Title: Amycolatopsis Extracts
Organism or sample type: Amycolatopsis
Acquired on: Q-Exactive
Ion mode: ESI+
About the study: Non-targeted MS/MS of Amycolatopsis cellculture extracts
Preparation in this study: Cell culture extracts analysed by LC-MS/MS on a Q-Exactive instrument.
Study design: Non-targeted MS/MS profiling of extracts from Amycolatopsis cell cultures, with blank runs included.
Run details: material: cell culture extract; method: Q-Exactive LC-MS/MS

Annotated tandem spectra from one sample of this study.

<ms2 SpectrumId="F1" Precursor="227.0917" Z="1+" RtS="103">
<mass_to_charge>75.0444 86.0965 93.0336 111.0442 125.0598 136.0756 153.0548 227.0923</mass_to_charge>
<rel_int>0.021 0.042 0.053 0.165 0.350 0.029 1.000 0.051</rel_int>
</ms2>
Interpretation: Ion C11H15O5+, likely [M+H]+ of C11H14O5; structure open.
Possible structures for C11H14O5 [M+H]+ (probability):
- 2-(4-hydroxy-3-methoxyphenyl)-1,3-dioxan-5-ol, COc1cc(C2OCC(O)CO2)ccc1O, p=0.13
- other, p=0.87
Annotated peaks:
- 93.0336: C6H5O+
- 111.0442: C6H7O2+
- 125.0598: C7H9O2+
- 153.0548: C8H9O3+ (C3H6O2 lost)
- 227.0923: C11H15O5+ precursor

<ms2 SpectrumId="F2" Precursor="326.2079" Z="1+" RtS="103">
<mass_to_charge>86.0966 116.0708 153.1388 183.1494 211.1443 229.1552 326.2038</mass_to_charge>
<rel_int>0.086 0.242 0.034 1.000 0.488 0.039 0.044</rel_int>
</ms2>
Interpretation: Ion C16H28N3O4+, likely [M+H]+ of C16H27N3O4; structure open.
Possible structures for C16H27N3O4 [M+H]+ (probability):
- Pro-Ile-Pro, CCC(C)C(NC(=O)C1CCCN1)C(=O)N1CCCC1C(=O)O, p=0.29
- Pro-Leu-Pro, CC(C)CC(NC(=O)C1CCCN1)C(=O)N1CCCC1C(=O)O, p=0.14
- other, p=0.57
Annotated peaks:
- 86.0966: C5H12N+
- 116.0708: C5H10NO2+
- 183.1494: C10H19N2O+
- 211.1443: C11H19N2O2+

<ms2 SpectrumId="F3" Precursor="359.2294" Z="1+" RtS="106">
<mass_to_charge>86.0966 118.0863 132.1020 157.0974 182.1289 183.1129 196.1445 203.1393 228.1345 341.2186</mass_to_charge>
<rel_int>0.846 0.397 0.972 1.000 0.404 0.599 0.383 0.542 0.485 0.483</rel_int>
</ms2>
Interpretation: Ion C16H31N4O5+, likely [M+H]+ of C16H30N4O5; structure open. Likely class: Polypeptides.
Annotated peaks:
- 86.0966: C5H12N+
- 118.0863: C5H12NO2+
- 132.1020: C6H14NO2+
- 157.0974: C7H13N2O2+
- 182.1289: C9H16N3O+
- 183.1129: C9H15N2O2+
- 196.1445: C10H18N3O+
- 203.1393: C9H19N2O3+
- 228.1345: C10H18N3O3+
- 341.2186: C16H29N4O4+ (H2O lost)

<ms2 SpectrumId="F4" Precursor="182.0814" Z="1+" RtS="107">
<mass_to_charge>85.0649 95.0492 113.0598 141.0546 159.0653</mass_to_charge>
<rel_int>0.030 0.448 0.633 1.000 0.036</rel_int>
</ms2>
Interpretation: Tentative composition C9H12NO3+.
Annotated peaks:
- 95.0492: C6H7O+ (C3H5NO2 lost)
- 113.0598: C6H9O2+ (C3H3NO lost)
- 141.0546: C7H9O3+ (C2H3N lost)

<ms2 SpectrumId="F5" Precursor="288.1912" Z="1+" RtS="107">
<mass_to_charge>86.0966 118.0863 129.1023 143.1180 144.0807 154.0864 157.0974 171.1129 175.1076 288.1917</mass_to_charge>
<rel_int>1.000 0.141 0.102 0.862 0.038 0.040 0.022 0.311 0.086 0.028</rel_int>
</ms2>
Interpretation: Ion C13H26N3O4+, likely [M+H]+ of C13H25N3O4; structure open.
Possible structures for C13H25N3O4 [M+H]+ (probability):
- Gly-Ile-Val, CCC(C)C(NC(=O)CN)C(=O)NC(C(=O)O)C(C)C, p=0.23
- Gly-Leu-Val, CC(C)CC(NC(=O)CN)C(=O)NC(C(=O)O)C(C)C, p=0.07
- other, p=0.70
Annotated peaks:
- 86.0966: C5H12N+
- 118.0863: C5H12NO2+
- 129.1023: C6H13N2O+
- 143.1180: C7H15N2O+
- 171.1129: C8H15N2O2+
- 175.1076: C7H15N2O3+
- 288.1917: C13H26N3O4+ precursor

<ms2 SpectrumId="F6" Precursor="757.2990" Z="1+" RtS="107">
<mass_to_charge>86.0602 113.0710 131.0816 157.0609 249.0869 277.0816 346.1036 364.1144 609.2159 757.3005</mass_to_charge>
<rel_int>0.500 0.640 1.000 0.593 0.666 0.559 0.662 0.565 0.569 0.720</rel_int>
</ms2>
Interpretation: Ion C30H45N8O15+, likely [M+H]+ of C30H44N8O15; structure open. Likely class: Carboxylic acids and derivatives.
Annotated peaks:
- 86.0602: C4H8NO+
- 113.0710: C5H9N2O+
- 131.0816: C5H11N2O2+
- 157.0609: C6H9N2O3+
- 249.0869: C12H13N2O4+
- 277.0816: C13H13N2O5+
- 757.3005: C30H45N8O15+ precursor

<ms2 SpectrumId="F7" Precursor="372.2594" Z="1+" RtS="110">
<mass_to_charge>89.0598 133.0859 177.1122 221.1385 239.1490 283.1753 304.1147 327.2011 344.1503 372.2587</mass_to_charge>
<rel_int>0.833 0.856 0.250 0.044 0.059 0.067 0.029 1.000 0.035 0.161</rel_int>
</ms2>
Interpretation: Ion C16H38NO8+, likely [M+NH4]+ of C16H34O8; structure open. Likely class: Organooxygen compounds.
Possible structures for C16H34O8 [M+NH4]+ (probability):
- CCOCCOCCOCCOCCOCCOCCOCCO, p=0.20
- other, p=0.80
Annotated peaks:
- 89.0598: C4H9O2+
- 133.0859: C6H13O3+
- 177.1122: C8H17O4+
- 239.1490: C10H23O6+
- 283.1753: C12H27O7+ (C4H11NO lost)
- 327.2011: C14H31O8+ (C2H7N lost)
- 372.2587: C16H38NO8+ precursor

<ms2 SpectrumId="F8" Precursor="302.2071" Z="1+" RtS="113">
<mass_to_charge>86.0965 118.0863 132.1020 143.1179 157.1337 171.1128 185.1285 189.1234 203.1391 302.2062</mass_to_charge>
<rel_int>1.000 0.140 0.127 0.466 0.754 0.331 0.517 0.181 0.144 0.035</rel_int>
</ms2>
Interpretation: Ion C14H28N3O4+, likely [M+H]+ of C14H27N3O4; structure open.
Possible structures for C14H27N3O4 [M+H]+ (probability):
- Ala-Val-Leu, CC(C)CC(NC(=O)C(NC(=O)C(C)N)C(C)C)C(=O)O, p=0.09
- Ala-Val-Ile, CCC(C)C(NC(=O)C(NC(=O)C(C)N)C(C)C)C(=O)O, p=0.06
- other, p=0.85
Annotated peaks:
- 86.0965: C5H12N+
- 118.0863: C5H12NO2+
- 132.1020: C6H14NO2+
- 143.1179: C7H15N2O+
- 157.1337: C8H17N2O+
- 171.1128: C8H15N2O2+
- 185.1285: C9H17N2O2+
- 189.1234: C8H17N2O3+
- 203.1391: C9H19N2O3+ (C5H9NO lost)
- 302.2062: C14H28N3O4+ precursor

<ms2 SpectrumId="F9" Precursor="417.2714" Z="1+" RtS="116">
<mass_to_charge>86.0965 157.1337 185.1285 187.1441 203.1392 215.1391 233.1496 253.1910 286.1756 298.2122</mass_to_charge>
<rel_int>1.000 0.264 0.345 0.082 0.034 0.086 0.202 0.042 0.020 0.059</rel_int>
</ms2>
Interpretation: Ion C19H37N4O6+, likely [M+H]+ of C19H36N4O6; structure open. Likely class: Polypeptides.
Annotated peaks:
- 86.0965: C5H12N+
- 157.1337: C8H17N2O+
- 185.1285: C9H17N2O2+
- 187.1441: C9H19N2O2+
- 215.1391: C10H19N2O3+
- 233.1496: C10H21N2O4+
- 253.1910: C14H25N2O2+
- 298.2122: C15H28N3O3+

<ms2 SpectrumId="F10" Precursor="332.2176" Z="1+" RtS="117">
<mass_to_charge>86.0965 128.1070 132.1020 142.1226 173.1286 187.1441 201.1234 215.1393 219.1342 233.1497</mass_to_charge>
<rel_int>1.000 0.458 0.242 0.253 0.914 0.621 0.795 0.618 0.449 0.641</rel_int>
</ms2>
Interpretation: Ion C15H30N3O5+, likely [M+H]+ of C15H29N3O5; structure open. Likely class: Polypeptides.
Possible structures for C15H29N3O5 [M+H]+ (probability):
- Val-Thr-Ile, CCC(C)C(NC(=O)C(NC(=O)C(N)C(C)C)C(C)O)C(=O)O, p=0.08
- Val-Thr-Leu, CC(C)CC(NC(=O)C(NC(=O)C(N)C(C)C)C(C)O)C(=O)O, p=0.06
- other, p=0.86
Annotated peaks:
- 86.0965: C5H12N+
- 128.1070: C7H14NO+
- 132.1020: C6H14NO2+
- 142.1226: C8H16NO+
- 173.1286: C8H17N2O2+
- 187.1441: C9H19N2O2+
- 201.1234: C9H17N2O3+
- 215.1393: C10H19N2O3+
- 219.1342: C9H19N2O4+
- 233.1497: C10H21N2O4+ (C5H9NO lost)

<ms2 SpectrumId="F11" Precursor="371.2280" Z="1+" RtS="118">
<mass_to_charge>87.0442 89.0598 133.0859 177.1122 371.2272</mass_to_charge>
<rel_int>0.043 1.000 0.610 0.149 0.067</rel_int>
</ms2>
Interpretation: Composition C16H35O9+; not identified further. Likely class: Organooxygen compounds.
Annotated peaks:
- 87.0442: C4H7O2+
- 89.0598: C4H9O2+
- 133.0859: C6H13O3+
- 177.1122: C8H17O4+
- 371.2272: C16H35O9+ precursor

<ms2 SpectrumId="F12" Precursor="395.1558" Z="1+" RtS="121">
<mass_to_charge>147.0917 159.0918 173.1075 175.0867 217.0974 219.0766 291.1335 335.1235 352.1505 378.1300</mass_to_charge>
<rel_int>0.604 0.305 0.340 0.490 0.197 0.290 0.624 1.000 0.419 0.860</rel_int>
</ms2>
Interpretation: Ion C17H23N4O7+, likely [M+H]+ of C17H22N4O7; structure open.
Possible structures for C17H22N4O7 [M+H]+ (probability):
- Cc1cc2nc(C(=O)NC(N)=O)c(=O)n(CC(O)C(O)C(O)CO)c2cc1C (in silico), p=0.11
- other, p=0.89
Annotated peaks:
- 147.0917: C9H11N2+
- 159.0918: C10H11N2+
- 173.1075: C11H13N2+
- 175.0867: C10H11N2O+
- 217.0974: C12H13N2O2+
- 219.0766: C11H11N2O3+
- 291.1335: C15H19N2O4+
- 335.1235: C16H19N2O6+ (CH4N2O lost)
- 352.1505: C16H22N3O6+ (HNCO lost)
- 378.1300: C17H20N3O7+ (NH3 lost)
